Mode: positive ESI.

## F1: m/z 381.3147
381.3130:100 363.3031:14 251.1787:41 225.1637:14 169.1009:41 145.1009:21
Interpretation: Fragments: 251.1787 C19H23+, 225.1637 C17H21+, 169.1009 C13H13+, 145.1009 C11H13+. The ion is C27H41O+. May be an in-source fragment. Collision energy 28.

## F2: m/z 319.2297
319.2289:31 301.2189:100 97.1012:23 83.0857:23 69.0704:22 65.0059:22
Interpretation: Likely formula C17H34O3S ([M+H]+, ion C17H35O3S+). Collision energy 28.
Ranked candidates: 3-(2-hydroxytetradecylsulfanyl)propanoic acid, CCCCCCCCCCCCC(O)CSCCC(=O)O as [M+H]+ 7%; 2-hydroxyheptadecane-1-sulfonic acid, CCCCCCCCCCCCCCCC(O)CS(=O)(=O)O as [M+H-H2O]+ 6%; none of these 87%

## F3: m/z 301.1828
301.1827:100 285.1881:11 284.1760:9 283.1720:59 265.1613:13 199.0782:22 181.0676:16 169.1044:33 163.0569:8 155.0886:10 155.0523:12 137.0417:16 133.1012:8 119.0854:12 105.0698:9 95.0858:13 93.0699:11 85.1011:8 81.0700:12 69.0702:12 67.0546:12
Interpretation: Ion formula probably C16H29O3S+. Collision energy 28.

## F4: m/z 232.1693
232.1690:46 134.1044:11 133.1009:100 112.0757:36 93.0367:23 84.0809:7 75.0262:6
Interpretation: Likely formula C15H21NO ([M+H]+, ion C15H22NO+). Collision energy 28.

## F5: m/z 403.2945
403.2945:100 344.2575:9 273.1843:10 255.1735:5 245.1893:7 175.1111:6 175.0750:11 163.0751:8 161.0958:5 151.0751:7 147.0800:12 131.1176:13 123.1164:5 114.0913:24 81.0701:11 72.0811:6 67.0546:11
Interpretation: Fragments: 131.1176 C6H15N2O+, 114.0913 C6H12NO+. Ion formula probably C24H39N2O3+. Collision energy 28.

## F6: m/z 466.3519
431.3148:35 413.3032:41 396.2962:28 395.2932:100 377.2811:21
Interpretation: Fragments: 431.3148 C27H43O4+, 395.2932 C27H39O2+. Likely formula C27H44O5 ([M+NH4]+, ion C27H48NO5+). Class: Steroids and steroid derivatives. Collision energy 28.
Ranked candidates for C27H44O5 [M+NH4]+: 2-Deoxyecdysone, CC(C(O)CCC(C)(C)O)C1CCC2(O)C3=CC(=O)C4CC(O)CCC4(C)C3CCC12C 7%; CC(=CCCC(C)C1CCC2C3C(O)CC4CC(O)CCC4(C)C3CC(O)C12C)C(=O)O 7%; CC(C)CC1(O)CC(C)C2C1C(=O)C1C3C(O)C(O)C4CC(O)CCC4(C)C3CCC12C 5%; CC(CCC(O)C(C)(C)O)C1CCC2C3C(O)CC4=CC(=O)CCC4(C)C3CC(O)C12C 4%; C=CCC1C(O)C2C(CC(O)C3(C)C(C(C)CCC(=O)O)CCC23)C2(C)CCC(O)CC12 3%; none of these 74%

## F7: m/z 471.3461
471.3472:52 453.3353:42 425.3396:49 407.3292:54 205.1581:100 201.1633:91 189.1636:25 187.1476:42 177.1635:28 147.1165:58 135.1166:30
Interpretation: The ion is C30H47O4+. Collision energy 28.

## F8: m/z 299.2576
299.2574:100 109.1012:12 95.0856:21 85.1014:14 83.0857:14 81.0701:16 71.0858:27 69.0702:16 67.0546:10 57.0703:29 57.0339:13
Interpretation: The ion is C18H35O3+. Collision energy 28.

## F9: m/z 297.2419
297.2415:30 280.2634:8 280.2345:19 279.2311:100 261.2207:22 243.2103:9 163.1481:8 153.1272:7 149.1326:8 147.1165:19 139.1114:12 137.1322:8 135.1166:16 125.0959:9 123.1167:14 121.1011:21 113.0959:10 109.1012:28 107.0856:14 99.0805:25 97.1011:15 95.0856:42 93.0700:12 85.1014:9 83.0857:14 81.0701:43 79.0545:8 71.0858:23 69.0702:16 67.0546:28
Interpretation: Fragments: 279.2311 C18H31O2+, 95.0856 C7H11+, 81.0701 C6H9+. The ion is C18H33O3+. Collision energy 28.

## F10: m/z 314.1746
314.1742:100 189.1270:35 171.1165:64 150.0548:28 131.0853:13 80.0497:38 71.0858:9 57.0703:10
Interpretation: Assigned ions: 171.1165 C13H15+, 80.0497 C5H6N+. The ion is C19H24NO3+. Collision energy 28.

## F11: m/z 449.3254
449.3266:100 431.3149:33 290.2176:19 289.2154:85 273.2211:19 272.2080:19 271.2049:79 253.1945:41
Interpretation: Fragments: 289.2154 C19H29O2+, 271.2049 C19H27O+. The ion is C27H45O5+. Collision energy 28.

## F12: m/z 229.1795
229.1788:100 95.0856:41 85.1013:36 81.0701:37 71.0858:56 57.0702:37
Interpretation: The ion is C13H25O3+. Collision energy 28.

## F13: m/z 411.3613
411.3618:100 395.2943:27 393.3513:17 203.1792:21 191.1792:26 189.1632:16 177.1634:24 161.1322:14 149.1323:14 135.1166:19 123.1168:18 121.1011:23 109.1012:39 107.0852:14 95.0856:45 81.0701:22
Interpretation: The ion is C29H47O+. Collision energy 28.
Ranked candidates for C29H46O [M+H]+: CC1(C)CCC2=C(C1)C1CCC3C4(C)CCC(=O)C(C)(C)C4CCC3(C)C1(C)CC2 23%; CC1C=C2C3CCC4C5(C)CCC(=O)C(C)(C)C5CCC4(C)C3(C)CCC2(C)CC1 (in silico) 7%; none of these 70%

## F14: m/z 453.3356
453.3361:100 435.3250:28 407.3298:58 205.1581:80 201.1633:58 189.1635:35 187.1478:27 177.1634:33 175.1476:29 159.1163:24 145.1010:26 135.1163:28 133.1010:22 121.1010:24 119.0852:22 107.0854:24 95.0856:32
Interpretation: Peaks explained: 205.1581 C14H21O+, 201.1633 C15H21+. The ion is C30H45O3+. Collision energy 28.

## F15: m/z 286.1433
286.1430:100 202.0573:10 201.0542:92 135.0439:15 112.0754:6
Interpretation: The ion is C17H20NO3+. Class: Benzodioxoles. Collision energy 28.

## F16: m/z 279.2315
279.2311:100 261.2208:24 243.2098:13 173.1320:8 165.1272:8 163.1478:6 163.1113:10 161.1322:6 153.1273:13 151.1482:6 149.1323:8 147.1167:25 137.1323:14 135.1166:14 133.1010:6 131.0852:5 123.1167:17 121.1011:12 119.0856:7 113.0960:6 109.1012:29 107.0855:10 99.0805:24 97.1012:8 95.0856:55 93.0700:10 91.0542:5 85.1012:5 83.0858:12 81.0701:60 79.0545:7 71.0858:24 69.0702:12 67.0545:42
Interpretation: The ion is C18H31O2+. Class: Fatty Acyls. Collision energy 28.

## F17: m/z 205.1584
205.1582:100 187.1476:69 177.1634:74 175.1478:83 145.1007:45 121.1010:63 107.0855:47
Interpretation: The ion is C14H21O+. Collision energy 28.

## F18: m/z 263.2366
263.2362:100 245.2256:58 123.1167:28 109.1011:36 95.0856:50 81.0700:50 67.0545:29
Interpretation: The ion is C18H31O+. Collision energy 28.
